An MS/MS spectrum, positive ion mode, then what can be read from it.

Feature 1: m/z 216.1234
• 81.034:3 C5H5O+ loss of C5H13NO3
• 83.049:5 C5H7O+ loss of C5H11NO3
• 84.045:3 C4H6NO+ loss of C6H12O3
• 85.065:2 C5H9O+ loss of C5H9NO3
• 94.065:2 C6H8N+ loss of C4H10O4
• 95.049:2 C6H7O+ loss of C4H11NO3
• 98.060:11 C5H8NO+ loss of C5H10O3
• 100.076:2 C5H10NO+ loss of C5H8O3
• 102.055:2 C4H8NO2+ loss of C6H10O2
• 110.060:2 C6H8NO+ loss of C4H10O3
• 111.044:4 C6H7O2+ loss of C4H11NO2
• 112.076:10 C6H10NO+ loss of C4H8O3
• 113.060:5 C6H9O2+ loss of C4H9NO2
• 123.081:2 C8H11O+ loss of C2H7NO3
• 124.040:3
• 124.076:5 C7H10NO+ loss of C3H8O3
• 125.060:4 C7H9O2+ loss of C3H9NO2
• 129.055:5 C6H9O3+ loss of C4H9NO
• 130.086:3 C6H12NO2+ loss of C4H6O2
• 138.091:2 C8H12NO+ loss of C2H6O3
• 139.075:2 C8H11O2+ loss of C2H7NO2
• 140.071:9 C7H10NO2+ loss of C3H8O2
• 142.087:5 C7H12NO2+ loss of C3H6O2
• 152.071:10 C8H10NO2+ loss of C2H8O2
• 154.123:12 C9H16NO+ loss of CH2O3
• 156.066:3 C7H10NO3+ loss of C3H8O
• 156.102:7 C8H14NO2+ loss of C2H4O2
• 166.087:4 C9H12NO2+ loss of CH6O2
• 170.082:2 C8H12NO3+ loss of C2H6O
• 172.097:2 C8H14NO3+ loss of C2H4O
• 173.108:4
• 181.086:3 C10H13O3+ loss of H2O + NH3
• 184.097:5 C9H14NO3+ loss of CH4O
• 188.110:2
• 198.113:5 C10H16NO3+ loss of H2O
• 216.123:100 precursor
The ion is C10H18NO4+. Confidence 1.00. RT 2.3 min.

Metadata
Instrument: Q Exactive
Study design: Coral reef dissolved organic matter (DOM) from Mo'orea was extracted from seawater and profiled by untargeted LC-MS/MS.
Sample metadata: method: Q Exactive LC-MS/MS, PPL extract; run type: standard
Title: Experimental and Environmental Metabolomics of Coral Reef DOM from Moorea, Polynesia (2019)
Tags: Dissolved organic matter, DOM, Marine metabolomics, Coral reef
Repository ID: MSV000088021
